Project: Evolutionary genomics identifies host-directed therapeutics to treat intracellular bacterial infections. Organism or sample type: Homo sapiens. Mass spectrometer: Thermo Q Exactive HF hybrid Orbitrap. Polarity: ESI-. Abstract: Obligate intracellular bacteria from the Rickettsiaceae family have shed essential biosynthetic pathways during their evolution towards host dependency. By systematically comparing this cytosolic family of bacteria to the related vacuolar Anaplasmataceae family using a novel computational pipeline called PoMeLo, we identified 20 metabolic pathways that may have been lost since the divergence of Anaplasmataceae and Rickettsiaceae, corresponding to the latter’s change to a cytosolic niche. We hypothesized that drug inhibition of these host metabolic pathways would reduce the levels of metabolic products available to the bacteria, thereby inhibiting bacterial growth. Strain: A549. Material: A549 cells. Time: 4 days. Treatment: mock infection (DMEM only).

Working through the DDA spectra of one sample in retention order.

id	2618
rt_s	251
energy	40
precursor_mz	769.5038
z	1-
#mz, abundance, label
78.958, 15, O3P-
191.109, 15, 
253.218, 100, C16H29O2-
255.233, 77, C16H31O2-
279.231, 25, 
298.719, 13, 
301.797, 21, 
302.130, 13, 
303.233, 50, C20H31O2-
305.249, 72, C20H33O2-
451.874, 15, 
522.268, 13, 
769.497, 78, precursor
Result: Ion C42H74O10P-, likely [M-H]- of C42H75O10P; structure open. Class: Glycerophospholipids.

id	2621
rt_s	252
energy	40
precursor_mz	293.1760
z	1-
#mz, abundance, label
71.013, 7, C3H3O2-
96.959, 15, 
136.089, 25, C9H12O-•
177.092, 7, C11H13O2- (C6H12O2 lost)
192.115, 26, C12H16O2-•
193.159, 56, C13H21O- (C4H4O3 lost)
205.123, 6, C13H17O2- (C4H8O2 lost)
220.146, 60, C14H20O2-•
221.154, 100, C14H21O2- (C3H4O2 lost)
235.133, 3, 
236.105, 74, C13H16O4-•
249.187, 17, C16H25O2- (CO2 lost)
249.217, 3, 
293.177, 47, precursor
Result: Formula only (level 4): ion C17H25O4-; adduct uncertain.

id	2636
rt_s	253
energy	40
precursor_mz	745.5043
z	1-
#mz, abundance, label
78.958, 7, 
152.995, 7, C3H6O5P-
162.867, 2, 
253.217, 94, C16H29O2-
255.233, 21, C16H31O2-
279.233, 22, C18H31O2-
281.249, 100, C18H33O2-
301.802, 3, 
620.201, 2, 
745.504, 47, precursor
Result: [M-H]- of PG 16:1_18:1, C40H75O10P (rule-based lipid annotation).

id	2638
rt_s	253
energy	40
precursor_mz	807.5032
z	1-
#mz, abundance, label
78.958, 100, 
96.969, 21, H2O4P-
152.995, 38, C3H6O5P-
227.202, 20, C14H27O2-
241.012, 25, C6H10O8P-
253.218, 41, 
255.233, 62, C16H31O2-
256.237, 18, 
269.250, 9, 
279.234, 9, 
281.249, 23, C18H33O2-
288.721, 7, 
301.793, 35, 
388.398, 7, 
391.223, 8, 
583.269, 8, 
646.182, 7, 
720.466, 12, 
807.505, 91, precursor
Result: phosphatidylinositol; PI 32:1; C41H77O13P; [M-H]-.

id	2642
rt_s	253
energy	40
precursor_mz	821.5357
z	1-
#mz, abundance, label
78.958, 9, O3P-
100.903, 4, 
141.076, 4, 
150.047, 3, 
152.995, 8, C3H6O5P-
163.979, 4, 
279.235, 11, 
281.249, 100, C18H33O2-
282.252, 4, 
301.794, 19, 
303.233, 4, C20H31O2-
305.249, 29, 
307.263, 4, C20H35O2-
329.249, 44, 
331.267, 7, 
509.817, 4, 
651.747, 4, 
761.553, 7, 
821.532, 32, precursor
Result: Lipid: PG 40:6 (C46H79O10P, [M-H]-).
